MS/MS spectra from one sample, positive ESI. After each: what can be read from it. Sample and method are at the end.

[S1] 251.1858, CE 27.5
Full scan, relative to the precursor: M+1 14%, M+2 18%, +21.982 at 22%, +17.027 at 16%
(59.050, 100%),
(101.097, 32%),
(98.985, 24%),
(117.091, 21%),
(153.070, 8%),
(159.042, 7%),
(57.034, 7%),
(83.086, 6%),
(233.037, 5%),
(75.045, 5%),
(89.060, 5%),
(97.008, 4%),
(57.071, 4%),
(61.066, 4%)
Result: Likely formula C12H26O5 ([M+H]+, ion C12H27O5+). Observed at 193 s.
Chance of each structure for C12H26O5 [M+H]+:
- Tetrapropylene glycol, CC(O)COC(C)COC(C)COC(C)CO 31%
- 1-[2-[2-(2-hydroxypropoxy)propoxy]propoxy]propan-2-ol, CC(O)COCC(C)OCC(C)OCC(C)O 6%
- 3-[3-[3-(3-hydroxypropoxy)propoxy]propoxy]propan-1-ol, OCCCOCCCOCCCOCCCO 5%
- CC(O)COC(C)COCC(C)OCC(C)O 3%
- other 55%
Fragment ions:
- 57.034: C3H5O+
- 57.071: C4H9+
- 59.050: C3H7O+
- 75.045: C3H7O2+
- 83.086: C6H11+
- 89.060: C4H9O2+
- 101.097: C6H13O+
- 117.091: C6H13O2+

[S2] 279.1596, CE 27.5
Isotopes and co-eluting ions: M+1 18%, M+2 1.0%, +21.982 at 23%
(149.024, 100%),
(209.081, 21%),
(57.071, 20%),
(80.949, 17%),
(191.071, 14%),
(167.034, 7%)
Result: Likely formula C16H22O4 ([M+H]+, ion C16H23O4+). Observed at 195 s.
Chance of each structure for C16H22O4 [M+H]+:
- 2-O-pentan-2-yl 1-O-propyl benzene-1,2-dicarboxylate, CCCOC(=O)c1ccccc1C(=O)OC(C)CCC 6%
- Dibutyl phthalate, CCCCOC(=O)c1ccccc1C(=O)OCCCC 4%
- Diisobutyl phthalate, CC(C)COC(=O)c1ccccc1C(=O)OCC(C)C 3%
- other 87%
Fragment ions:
- 57.071: C4H9+
- 149.024: C8H5O3+
- 167.034: C8H7O4+
- 191.071: C11H11O3+ (loss of C5H12O)
- 209.081: C11H13O4+ (loss of C5H10)

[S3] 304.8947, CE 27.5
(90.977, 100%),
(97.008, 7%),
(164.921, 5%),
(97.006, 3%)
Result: No annotation. Observed at 199 s.

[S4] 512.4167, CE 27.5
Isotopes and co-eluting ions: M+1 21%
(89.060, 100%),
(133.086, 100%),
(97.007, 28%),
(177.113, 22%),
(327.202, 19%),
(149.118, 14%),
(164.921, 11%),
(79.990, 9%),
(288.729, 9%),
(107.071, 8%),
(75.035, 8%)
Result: Likely formula C26H54O8 ([M+NH4]+, ion C26H58NO8+). Likely class: Organooxygen compounds. Observed at 199 s.
Chance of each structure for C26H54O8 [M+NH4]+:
- Dodecylheptaglycol, CCCCCCCCCCCCOCCOCCOCCOCCOCCOCCOCCO 32%
- CCCCCCCCCCC(C)OCCOCCOCCOCCOCCOCCOCCO (in silico) 4%
- other 64%
Fragment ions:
- 89.060: C4H9O2+
- 107.071: C4H11O3+
- 133.086: C6H13O3+
- 149.118: C7H17O3+
- 177.113: C8H17O4+
- 327.202: C14H31O8+

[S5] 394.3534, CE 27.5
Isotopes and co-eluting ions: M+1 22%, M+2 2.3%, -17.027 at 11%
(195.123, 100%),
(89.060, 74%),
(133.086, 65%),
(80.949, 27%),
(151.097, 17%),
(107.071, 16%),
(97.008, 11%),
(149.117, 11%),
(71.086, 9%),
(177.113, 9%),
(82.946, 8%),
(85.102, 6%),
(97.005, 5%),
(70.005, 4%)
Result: Likely formula C21H44O5 ([M+NH4]+, ion C21H48NO5+). Likely class: Organooxygen compounds. Observed at 203 s.
Chance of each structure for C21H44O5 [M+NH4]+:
- 2-[2-[2-(2-tridecoxyethoxy)ethoxy]ethoxy]ethanol, CCCCCCCCCCCCCOCCOCCOCCOCCO 30%
- 2-[2-[2-[2-(11-methyldodecoxy)ethoxy]ethoxy]ethoxy]ethanol, CC(C)CCCCCCCCCCOCCOCCOCCOCCO 5%
- other 65%
Fragment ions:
- 71.086: C5H11+
- 85.102: C6H13+
- 107.071: C4H11O3+
- 149.117: C7H17O3+
- 151.097: C6H15O4+
- 195.123: C8H19O5+

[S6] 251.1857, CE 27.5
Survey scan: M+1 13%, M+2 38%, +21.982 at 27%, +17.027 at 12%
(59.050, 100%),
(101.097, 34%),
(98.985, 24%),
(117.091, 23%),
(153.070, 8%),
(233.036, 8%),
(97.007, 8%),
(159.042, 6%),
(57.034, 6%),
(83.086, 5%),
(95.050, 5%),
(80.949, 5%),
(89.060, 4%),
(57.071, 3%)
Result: Likely formula C12H26O5 ([M+H]+, ion C12H27O5+). Observed at 204 s.
Chance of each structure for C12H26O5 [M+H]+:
- Tetrapropylene glycol, CC(O)COC(C)COC(C)COC(C)CO 31%
- 1-[2-[2-(2-hydroxypropoxy)propoxy]propoxy]propan-2-ol, CC(O)COCC(C)OCC(C)OCC(C)O 6%
- 3-[3-[3-(3-hydroxypropoxy)propoxy]propoxy]propan-1-ol, OCCCOCCCOCCCOCCCO 5%
- CC(O)COC(C)COCC(C)OCC(C)O 3%
- other 55%
Fragment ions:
- 57.034: C3H5O+
- 59.050: C3H7O+
- 83.086: C6H11+
- 89.060: C4H9O2+
- 95.050: C6H7O+
- 101.097: C6H13O+
- 117.091: C6H13O2+

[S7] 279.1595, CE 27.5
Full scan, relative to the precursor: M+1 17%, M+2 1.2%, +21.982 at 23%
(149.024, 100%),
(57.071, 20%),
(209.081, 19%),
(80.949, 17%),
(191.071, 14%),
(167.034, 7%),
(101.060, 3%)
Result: Likely formula C16H22O4 ([M+H]+, ion C16H23O4+). Likely class: Benzene and substituted derivatives. Observed at 205 s.
Chance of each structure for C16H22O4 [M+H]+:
- 2-O-pentan-2-yl 1-O-propyl benzene-1,2-dicarboxylate, CCCOC(=O)c1ccccc1C(=O)OC(C)CCC 6%
- Dibutyl phthalate, CCCCOC(=O)c1ccccc1C(=O)OCCCC 4%
- Diisobutyl phthalate, CC(C)COC(=O)c1ccccc1C(=O)OCC(C)C 3%
- other 87%
Fragment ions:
- 57.071: C4H9+
- 149.024: C8H5O3+
- 167.034: C8H7O4+
- 191.071: C11H11O3+ (loss of C5H12O)
- 209.081: C11H13O4+ (loss of C5H10)

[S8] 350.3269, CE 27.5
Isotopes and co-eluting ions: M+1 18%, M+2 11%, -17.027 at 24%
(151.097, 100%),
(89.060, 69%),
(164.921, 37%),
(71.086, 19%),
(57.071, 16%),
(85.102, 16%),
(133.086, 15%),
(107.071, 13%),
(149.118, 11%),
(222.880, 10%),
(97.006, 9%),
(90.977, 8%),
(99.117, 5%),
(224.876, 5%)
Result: Likely formula C19H40O4 ([M+NH4]+, ion C19H44NO4+). Likely class: Organooxygen compounds. Observed at 206 s.
Chance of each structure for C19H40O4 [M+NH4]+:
- 2-[2-(2-tridecoxyethoxy)ethoxy]ethanol, CCCCCCCCCCCCCOCCOCCOCCO 49%
- 2-[2-(2-tridecan-2-yloxyethoxy)ethoxy]ethanol, CCCCCCCCCCCC(C)OCCOCCOCCO 5%
- other 46%
Fragment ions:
- 57.071: C4H9+
- 71.086: C5H11+
- 85.102: C6H13+
- 99.117: C7H15+
- 107.071: C4H11O3+
- 149.118: C7H17O3+
- 151.097: C6H15O4+

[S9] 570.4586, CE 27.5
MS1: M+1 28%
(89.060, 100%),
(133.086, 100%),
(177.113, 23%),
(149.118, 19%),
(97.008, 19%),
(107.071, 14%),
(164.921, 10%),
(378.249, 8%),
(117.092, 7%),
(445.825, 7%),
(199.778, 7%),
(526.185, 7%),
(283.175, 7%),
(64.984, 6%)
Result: Likely formula C29H60O9 ([M+NH4]+, ion C29H64NO9+). Likely class: Organooxygen compounds. Observed at 207 s.
Chance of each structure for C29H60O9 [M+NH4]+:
- CCCCCCCCCCCCCOCCOCCOCCOCCOCCOCCOCCOCCO 18%
- CCCCCCCCCCCC(C)OCCOCCOCCOCCOCCOCCOCCOCCO 10%
- CCCCCCCCCCOCCOCCOCCOCCOCCOCCOCCOCCOC(C)C 5%
- CC(C)CCCCCCCCCCOCCOCCOCCOCCOCCOCCOCCOCCO 3%
- other 64%
Fragment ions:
- 89.060: C4H9O2+
- 107.071: C4H11O3+
- 117.092: C6H13O2+
- 133.086: C6H13O3+
- 149.118: C7H17O3+
- 177.113: C8H17O4+
- 283.175: C12H27O7+

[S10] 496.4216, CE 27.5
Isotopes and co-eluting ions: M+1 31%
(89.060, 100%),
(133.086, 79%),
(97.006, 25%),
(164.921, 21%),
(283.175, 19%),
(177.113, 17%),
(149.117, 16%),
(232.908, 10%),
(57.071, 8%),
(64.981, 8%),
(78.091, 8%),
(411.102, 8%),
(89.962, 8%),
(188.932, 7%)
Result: Likely formula C26H54O7 ([M+NH4]+, ion C26H58NO7+). Observed at 208 s.
Chance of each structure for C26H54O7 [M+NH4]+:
- 3,6,9,12,15,18-Hexaoxadotriacontan-1-ol, CCCCCCCCCCCCCCOCCOCCOCCOCCOCCOCCO 30%
- CCCCCCCCCCCCC(C)OCCOCCOCCOCCOCCOCCO (in silico) 5%
- other 65%
Fragment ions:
- 57.071: C4H9+
- 149.117: C7H17O3+

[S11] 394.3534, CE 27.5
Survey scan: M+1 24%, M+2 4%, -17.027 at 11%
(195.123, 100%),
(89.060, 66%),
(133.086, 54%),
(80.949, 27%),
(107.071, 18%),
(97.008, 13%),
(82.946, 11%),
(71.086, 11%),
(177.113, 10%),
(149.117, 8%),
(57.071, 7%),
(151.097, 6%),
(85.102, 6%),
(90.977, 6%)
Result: Likely formula C21H44O5 ([M+NH4]+, ion C21H48NO5+). Likely class: Organooxygen compounds. Observed at 214 s.
Chance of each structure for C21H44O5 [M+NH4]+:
- 2-[2-[2-(2-tridecoxyethoxy)ethoxy]ethoxy]ethanol, CCCCCCCCCCCCCOCCOCCOCCOCCO 30%
- 2-[2-[2-[2-(11-methyldodecoxy)ethoxy]ethoxy]ethoxy]ethanol, CC(C)CCCCCCCCCCOCCOCCOCCOCCO 5%
- other 65%
Fragment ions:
- 57.071: C4H9+
- 71.086: C5H11+
- 85.102: C6H13+
- 107.071: C4H11O3+
- 149.117: C7H17O3+
- 151.097: C6H15O4+
- 195.123: C8H19O5+

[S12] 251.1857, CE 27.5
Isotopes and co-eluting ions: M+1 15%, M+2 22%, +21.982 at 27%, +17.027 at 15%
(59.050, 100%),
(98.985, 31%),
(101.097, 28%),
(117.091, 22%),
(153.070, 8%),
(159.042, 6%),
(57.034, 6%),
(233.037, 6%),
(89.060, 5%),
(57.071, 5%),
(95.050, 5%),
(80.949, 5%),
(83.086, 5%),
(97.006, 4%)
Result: Likely formula C12H26O5 ([M+H]+, ion C12H27O5+). Likely class: Organooxygen compounds. Observed at 215 s.
Chance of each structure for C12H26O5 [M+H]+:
- Tetrapropylene glycol, CC(O)COC(C)COC(C)COC(C)CO 31%
- 1-[2-[2-(2-hydroxypropoxy)propoxy]propoxy]propan-2-ol, CC(O)COCC(C)OCC(C)OCC(C)O 6%
- 3-[3-[3-(3-hydroxypropoxy)propoxy]propoxy]propan-1-ol, OCCCOCCCOCCCOCCCO 5%
- CC(O)COC(C)COCC(C)OCC(C)O 3%
- other 55%
Fragment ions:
- 57.034: C3H5O+
- 57.071: C4H9+
- 59.050: C3H7O+
- 83.086: C6H11+
- 89.060: C4H9O2+
- 95.050: C6H7O+
- 101.097: C6H13O+
- 117.091: C6H13O2+

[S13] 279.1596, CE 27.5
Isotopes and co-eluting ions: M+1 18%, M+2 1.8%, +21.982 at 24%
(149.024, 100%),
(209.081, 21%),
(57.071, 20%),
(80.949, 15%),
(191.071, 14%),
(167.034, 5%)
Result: Likely formula C16H22O4 ([M+H]+, ion C16H23O4+). Likely class: Benzene and substituted derivatives. Observed at 216 s.
Chance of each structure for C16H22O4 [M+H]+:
- 2-O-pentan-2-yl 1-O-propyl benzene-1,2-dicarboxylate, CCCOC(=O)c1ccccc1C(=O)OC(C)CCC 6%
- Dibutyl phthalate, CCCCOC(=O)c1ccccc1C(=O)OCCCC 4%
- Diisobutyl phthalate, CC(C)COC(=O)c1ccccc1C(=O)OCC(C)C 3%
- other 87%
Fragment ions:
- 57.071: C4H9+
- 149.024: C8H5O3+
- 167.034: C8H7O4+
- 191.071: C11H11O3+ (loss of C5H12O)
- 209.081: C11H13O4+ (loss of C5H10)

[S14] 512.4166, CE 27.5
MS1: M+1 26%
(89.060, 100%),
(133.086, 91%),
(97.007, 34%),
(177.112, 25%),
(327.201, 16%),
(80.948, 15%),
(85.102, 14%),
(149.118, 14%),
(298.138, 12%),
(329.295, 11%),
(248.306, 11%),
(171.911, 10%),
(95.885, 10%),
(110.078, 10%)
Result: Likely formula C26H54O8 ([M+NH4]+, ion C26H58NO8+). Likely class: Organooxygen compounds. Observed at 221 s.
Chance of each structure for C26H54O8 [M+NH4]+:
- Dodecylheptaglycol, CCCCCCCCCCCCOCCOCCOCCOCCOCCOCCOCCO 30%
- CCCCCCCCCCC(C)OCCOCCOCCOCCOCCOCCOCCO (in silico) 5%
- other 65%
Fragment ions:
- 85.102: C6H13+
- 89.060: C4H9O2+
- 133.086: C6H13O3+
- 149.118: C7H17O3+
- 177.112: C8H17O4+

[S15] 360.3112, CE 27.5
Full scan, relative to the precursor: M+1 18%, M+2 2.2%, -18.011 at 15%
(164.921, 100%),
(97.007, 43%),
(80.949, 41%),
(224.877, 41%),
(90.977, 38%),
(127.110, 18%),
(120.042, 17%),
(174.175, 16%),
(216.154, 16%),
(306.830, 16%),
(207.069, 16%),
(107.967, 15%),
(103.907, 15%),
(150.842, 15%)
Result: Unassigned. Observed at 221 s.

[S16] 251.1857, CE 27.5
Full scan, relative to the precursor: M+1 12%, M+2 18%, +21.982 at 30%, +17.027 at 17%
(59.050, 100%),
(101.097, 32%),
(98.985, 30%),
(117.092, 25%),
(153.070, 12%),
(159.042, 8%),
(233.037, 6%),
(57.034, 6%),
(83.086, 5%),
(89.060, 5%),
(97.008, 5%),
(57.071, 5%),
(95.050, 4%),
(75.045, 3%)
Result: Likely formula C12H26O5 ([M+H]+, ion C12H27O5+). Likely class: Organooxygen compounds. Observed at 224 s.
Chance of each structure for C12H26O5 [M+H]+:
- Tetrapropylene glycol, CC(O)COC(C)COC(C)COC(C)CO 31%
- 1-[2-[2-(2-hydroxypropoxy)propoxy]propoxy]propan-2-ol, CC(O)COCC(C)OCC(C)OCC(C)O 6%
- 3-[3-[3-(3-hydroxypropoxy)propoxy]propoxy]propan-1-ol, OCCCOCCCOCCCOCCCO 5%
- CC(O)COC(C)COCC(C)OCC(C)O 3%
- other 55%
Fragment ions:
- 57.034: C3H5O+
- 57.071: C4H9+
- 59.050: C3H7O+
- 83.086: C6H11+
- 89.060: C4H9O2+
- 95.050: C6H7O+
- 101.097: C6H13O+
- 117.092: C6H13O2+

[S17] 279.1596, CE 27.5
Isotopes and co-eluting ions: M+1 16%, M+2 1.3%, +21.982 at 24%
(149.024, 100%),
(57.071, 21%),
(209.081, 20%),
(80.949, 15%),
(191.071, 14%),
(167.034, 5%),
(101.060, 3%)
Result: Likely formula C16H22O4 ([M+H]+, ion C16H23O4+). Observed at 227 s.
Chance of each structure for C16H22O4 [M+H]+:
- 2-O-pentan-2-yl 1-O-propyl benzene-1,2-dicarboxylate, CCCOC(=O)c1ccccc1C(=O)OC(C)CCC 6%
- Dibutyl phthalate, CCCCOC(=O)c1ccccc1C(=O)OCCCC 4%
- Diisobutyl phthalate, CC(C)COC(=O)c1ccccc1C(=O)OCC(C)C 3%
- other 87%
Fragment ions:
- 57.071: C4H9+
- 149.024: C8H5O3+
- 167.034: C8H7O4+
- 191.071: C11H11O3+ (loss of C5H12O)
- 209.081: C11H13O4+ (loss of C5H10)

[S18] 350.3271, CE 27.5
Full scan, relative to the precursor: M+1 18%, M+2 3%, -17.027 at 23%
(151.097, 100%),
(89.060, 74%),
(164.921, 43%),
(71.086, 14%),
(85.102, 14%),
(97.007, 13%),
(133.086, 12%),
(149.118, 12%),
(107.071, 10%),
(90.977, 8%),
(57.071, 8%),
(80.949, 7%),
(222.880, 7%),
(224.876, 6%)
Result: Likely formula C19H40O4 ([M+NH4]+, ion C19H44NO4+). Likely class: Organooxygen compounds. Observed at 227 s.
Chance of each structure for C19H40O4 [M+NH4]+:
- 2-[2-(2-tridecoxyethoxy)ethoxy]ethanol, CCCCCCCCCCCCCOCCOCCOCCO 49%
- 2-[2-(2-tridecan-2-yloxyethoxy)ethoxy]ethanol, CCCCCCCCCCCC(C)OCCOCCOCCO 5%
- other 46%
Fragment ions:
- 57.071: C4H9+
- 71.086: C5H11+
- 85.102: C6H13+
- 107.071: C4H11O3+
- 149.118: C7H17O3+
- 151.097: C6H15O4+

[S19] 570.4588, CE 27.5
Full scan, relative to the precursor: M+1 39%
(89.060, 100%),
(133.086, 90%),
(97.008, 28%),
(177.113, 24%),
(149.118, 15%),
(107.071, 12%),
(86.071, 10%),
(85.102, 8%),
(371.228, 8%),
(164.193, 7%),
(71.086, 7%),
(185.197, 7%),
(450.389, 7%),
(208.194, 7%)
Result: Likely formula C29H60O9 ([M+NH4]+, ion C29H64NO9+). Likely class: Organooxygen compounds. Observed at 228 s.
Chance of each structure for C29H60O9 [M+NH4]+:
- CCCCCCCCCCCCCOCCOCCOCCOCCOCCOCCOCCOCCO 18%
- CCCCCCCCCCCC(C)OCCOCCOCCOCCOCCOCCOCCOCCO 10%
- CCCCCCCCCCOCCOCCOCCOCCOCCOCCOCCOCCOC(C)C 5%
- CC(C)CCCCCCCCCCOCCOCCOCCOCCOCCOCCOCCOCCO 3%
- other 64%
Fragment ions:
- 71.086: C5H11+
- 85.102: C6H13+
- 89.060: C4H9O2+
- 107.071: C4H11O3+
- 133.086: C6H13O3+
- 149.118: C7H17O3+
- 177.113: C8H17O4+

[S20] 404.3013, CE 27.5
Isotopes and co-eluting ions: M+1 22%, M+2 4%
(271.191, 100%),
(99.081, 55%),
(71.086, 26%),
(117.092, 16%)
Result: The ion is C21H42NO6+. Observed at 230 s.
Fragment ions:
- 71.086: C5H11+
- 99.081: C6H11O+
- 117.092: C6H13O2+
- 271.191: C15H27O4+

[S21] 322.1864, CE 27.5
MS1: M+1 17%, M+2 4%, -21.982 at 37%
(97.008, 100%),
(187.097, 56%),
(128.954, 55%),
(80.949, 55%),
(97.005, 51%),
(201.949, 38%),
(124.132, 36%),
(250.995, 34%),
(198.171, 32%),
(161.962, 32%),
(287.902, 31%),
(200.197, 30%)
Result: Not annotated. Observed at 231 s.

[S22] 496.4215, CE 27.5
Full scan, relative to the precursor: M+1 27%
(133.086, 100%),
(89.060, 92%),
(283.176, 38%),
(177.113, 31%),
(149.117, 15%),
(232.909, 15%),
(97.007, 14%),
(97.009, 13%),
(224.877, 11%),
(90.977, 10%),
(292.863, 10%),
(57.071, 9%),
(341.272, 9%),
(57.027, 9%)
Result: Likely formula C26H54O7 ([M+NH4]+, ion C26H58NO7+). Observed at 232 s.
Chance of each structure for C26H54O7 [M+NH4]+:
- 3,6,9,12,15,18-Hexaoxadotriacontan-1-ol, CCCCCCCCCCCCCCOCCOCCOCCOCCOCCOCCO 30%
- CCCCCCCCCCCCC(C)OCCOCCOCCOCCOCCOCCO (in silico) 5%
- other 65%
Fragment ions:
- 57.071: C4H9+
- 149.117: C7H17O3+
- 283.176: C12H27O7+

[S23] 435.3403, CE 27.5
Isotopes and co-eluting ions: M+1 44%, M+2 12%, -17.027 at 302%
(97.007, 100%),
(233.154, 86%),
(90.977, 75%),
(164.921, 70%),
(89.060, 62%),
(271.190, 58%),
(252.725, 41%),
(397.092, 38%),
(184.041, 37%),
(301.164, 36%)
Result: Unknown. Observed at 233 s.

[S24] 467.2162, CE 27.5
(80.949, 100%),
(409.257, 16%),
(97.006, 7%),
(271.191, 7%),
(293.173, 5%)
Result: Unknown. Observed at 235 s.

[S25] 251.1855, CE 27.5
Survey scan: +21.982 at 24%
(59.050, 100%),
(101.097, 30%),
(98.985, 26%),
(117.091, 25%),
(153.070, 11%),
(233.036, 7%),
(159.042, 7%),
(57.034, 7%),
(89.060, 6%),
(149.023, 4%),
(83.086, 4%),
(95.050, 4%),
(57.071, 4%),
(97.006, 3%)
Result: Likely formula C12H26O5 ([M+H]+, ion C12H27O5+). Likely class: Organooxygen compounds. Observed at 236 s.
Chance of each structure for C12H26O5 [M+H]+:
- Tetrapropylene glycol, CC(O)COC(C)COC(C)COC(C)CO 31%
- 1-[2-[2-(2-hydroxypropoxy)propoxy]propoxy]propan-2-ol, CC(O)COCC(C)OCC(C)OCC(C)O 6%
- 3-[3-[3-(3-hydroxypropoxy)propoxy]propoxy]propan-1-ol, OCCCOCCCOCCCOCCCO 5%
- CC(O)COC(C)COCC(C)OCC(C)O 3%
- other 55%
Fragment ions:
- 57.034: C3H5O+
- 59.050: C3H7O+
- 89.060: C4H9O2+
- 101.097: C6H13O+
- 117.091: C6H13O2+

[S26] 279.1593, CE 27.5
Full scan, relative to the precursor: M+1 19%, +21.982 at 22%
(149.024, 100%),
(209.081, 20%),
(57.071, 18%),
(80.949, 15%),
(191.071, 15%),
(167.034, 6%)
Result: Likely formula C16H22O4 ([M+H]+, ion C16H23O4+). Observed at 238 s.
Chance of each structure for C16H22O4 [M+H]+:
- 2-O-pentan-2-yl 1-O-propyl benzene-1,2-dicarboxylate, CCCOC(=O)c1ccccc1C(=O)OC(C)CCC 6%
- Dibutyl phthalate, CCCCOC(=O)c1ccccc1C(=O)OCCCC 4%
- Diisobutyl phthalate, CC(C)COC(=O)c1ccccc1C(=O)OCC(C)C 3%
- other 87%
Fragment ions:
- 57.071: C4H9+
- 149.024: C8H5O3+
- 167.034: C8H7O4+
- 191.071: C11H11O3+ (loss of C5H12O)
- 209.081: C11H13O4+ (loss of C5H10)

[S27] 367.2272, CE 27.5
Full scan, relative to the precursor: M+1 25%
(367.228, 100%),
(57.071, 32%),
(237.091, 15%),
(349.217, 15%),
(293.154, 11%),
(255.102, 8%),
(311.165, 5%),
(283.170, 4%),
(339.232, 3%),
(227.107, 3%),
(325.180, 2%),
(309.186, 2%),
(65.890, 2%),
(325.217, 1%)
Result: The ion is C24H31O3+. Observed at 238 s.
Fragment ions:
- 57.071: C4H9+
- 227.107: C15H15O2+
- 237.091: C16H13O2+
- 255.102: C16H15O3+
- 283.170: C19H23O2+ (loss of C5H8O)
- 293.154: C20H21O2+ (loss of C4H10O)
- 309.186: C21H25O2+ (loss of C3H6O)
- 311.165: C20H23O3+ (loss of C4H8)
- 325.180: C21H25O3+ (loss of C3H6)
- 339.232: C23H31O2+ (loss of CO)
- 349.217: C24H29O2+ (loss of H2O)
- 367.228: precursor

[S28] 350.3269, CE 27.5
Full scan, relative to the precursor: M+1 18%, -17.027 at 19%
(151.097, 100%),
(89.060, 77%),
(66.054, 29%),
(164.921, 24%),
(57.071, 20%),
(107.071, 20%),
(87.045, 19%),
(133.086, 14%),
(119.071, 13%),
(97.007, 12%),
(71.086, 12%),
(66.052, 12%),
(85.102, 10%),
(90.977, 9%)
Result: Likely formula C19H40O4 ([M+NH4]+, ion C19H44NO4+). Likely class: Organooxygen compounds. Observed at 238 s.
Chance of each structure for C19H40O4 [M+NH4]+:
- 2-[2-(2-tridecoxyethoxy)ethoxy]ethanol, CCCCCCCCCCCCCOCCOCCOCCO 49%
- 2-[2-(2-tridecan-2-yloxyethoxy)ethoxy]ethanol, CCCCCCCCCCCC(C)OCCOCCOCCO 5%
- other 46%
Fragment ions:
- 57.071: C4H9+
- 71.086: C5H11+
- 85.102: C6H13+
- 87.045: C4H7O2+
- 107.071: C4H11O3+
- 119.071: C5H11O3+
- 151.097: C6H15O4+

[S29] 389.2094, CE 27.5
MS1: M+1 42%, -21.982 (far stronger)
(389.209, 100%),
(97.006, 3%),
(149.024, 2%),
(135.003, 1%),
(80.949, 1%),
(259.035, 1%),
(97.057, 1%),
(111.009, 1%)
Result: Likely formula C24H30O3 ([M+Na]+, ion C24H30NaO3+). Another ion of the same compound would help confirm this. Observed at 240 s.
Fragment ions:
- 111.009: C5H3O3+
- 149.024: C8H5O3+
- 389.209: precursor

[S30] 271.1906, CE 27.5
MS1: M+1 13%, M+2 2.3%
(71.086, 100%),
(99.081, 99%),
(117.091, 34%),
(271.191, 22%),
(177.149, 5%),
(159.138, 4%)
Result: The ion is C15H27O4+. Observed at 243 s.
Fragment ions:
- 71.086: C5H11+
- 99.081: C6H11O+
- 117.091: C6H13O2+
- 177.149: C9H21O3+ (loss of C6H6O)
- 271.191: precursor

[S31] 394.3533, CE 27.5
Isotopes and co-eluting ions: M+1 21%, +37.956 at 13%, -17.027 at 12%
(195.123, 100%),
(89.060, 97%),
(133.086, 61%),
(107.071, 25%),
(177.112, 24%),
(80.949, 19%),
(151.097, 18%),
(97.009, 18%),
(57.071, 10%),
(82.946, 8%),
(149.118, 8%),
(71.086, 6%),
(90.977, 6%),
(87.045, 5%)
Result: Likely formula C21H44O5 ([M+NH4]+, ion C21H48NO5+). Observed at 246 s.
Chance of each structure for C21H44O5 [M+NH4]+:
- 2-[2-[2-(2-tridecoxyethoxy)ethoxy]ethoxy]ethanol, CCCCCCCCCCCCCOCCOCCOCCOCCO 13%
- 2-[2-[2-(2-tridecan-7-yloxyethoxy)ethoxy]ethoxy]ethanol, CCCCCCC(CCCCCC)OCCOCCOCCOCCO 6%
- CCCCCCCCCCCC(C)OCCOCCOCCOCCO (in silico) 4%
- other 77%
Fragment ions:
- 57.071: C4H9+
- 71.086: C5H11+
- 87.045: C4H7O2+
- 107.071: C4H11O3+
- 149.118: C7H17O3+
- 151.097: C6H15O4+
- 195.123: C8H19O5+

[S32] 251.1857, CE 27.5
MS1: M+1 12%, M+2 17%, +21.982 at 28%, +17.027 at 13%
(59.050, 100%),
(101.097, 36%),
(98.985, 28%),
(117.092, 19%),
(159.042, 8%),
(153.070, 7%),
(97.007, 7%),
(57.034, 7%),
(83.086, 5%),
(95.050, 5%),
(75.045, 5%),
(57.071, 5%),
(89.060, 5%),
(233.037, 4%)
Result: Likely formula C12H26O5 ([M+H]+, ion C12H27O5+). Likely class: Organooxygen compounds. Observed at 246 s.
Chance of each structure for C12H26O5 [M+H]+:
- Tetrapropylene glycol, CC(O)COC(C)COC(C)COC(C)CO 31%
- 1-[2-[2-(2-hydroxypropoxy)propoxy]propoxy]propan-2-ol, CC(O)COCC(C)OCC(C)OCC(C)O 6%
- 3-[3-[3-(3-hydroxypropoxy)propoxy]propoxy]propan-1-ol, OCCCOCCCOCCCOCCCO 5%
- CC(O)COC(C)COCC(C)OCC(C)O 3%
- other 55%
Fragment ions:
- 57.034: C3H5O+
- 57.071: C4H9+
- 59.050: C3H7O+
- 75.045: C3H7O2+
- 83.086: C6H11+
- 89.060: C4H9O2+
- 95.050: C6H7O+
- 101.097: C6H13O+
- 117.092: C6H13O2+

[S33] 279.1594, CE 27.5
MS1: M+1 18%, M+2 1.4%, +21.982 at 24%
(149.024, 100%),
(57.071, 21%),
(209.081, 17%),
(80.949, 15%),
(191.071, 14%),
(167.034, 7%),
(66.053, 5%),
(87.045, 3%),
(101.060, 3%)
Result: Likely formula C16H22O4 ([M+H]+, ion C16H23O4+). Likely class: Benzene and substituted derivatives. Observed at 249 s.
Chance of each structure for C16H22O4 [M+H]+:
- 2-O-pentan-2-yl 1-O-propyl benzene-1,2-dicarboxylate, CCCOC(=O)c1ccccc1C(=O)OC(C)CCC 6%
- Dibutyl phthalate, CCCCOC(=O)c1ccccc1C(=O)OCCCC 4%
- Diisobutyl phthalate, CC(C)COC(=O)c1ccccc1C(=O)OCC(C)C 3%
- other 87%
Fragment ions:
- 57.071: C4H9+
- 149.024: C8H5O3+
- 167.034: C8H7O4+
- 191.071: C11H11O3+ (loss of C5H12O)
- 209.081: C11H13O4+ (loss of C5H10)

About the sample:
Source: Homo sapiens
Acquired on: Thermo Q Exactive Orbitrap
Run details: extract: hexane phase; material: Adipocyte spheroids; strain: TERT-hWA; method: hexane phase; reversed phase C18; positive mode; treatment: adipogenic differentiation cocktail; time: day 6
Project: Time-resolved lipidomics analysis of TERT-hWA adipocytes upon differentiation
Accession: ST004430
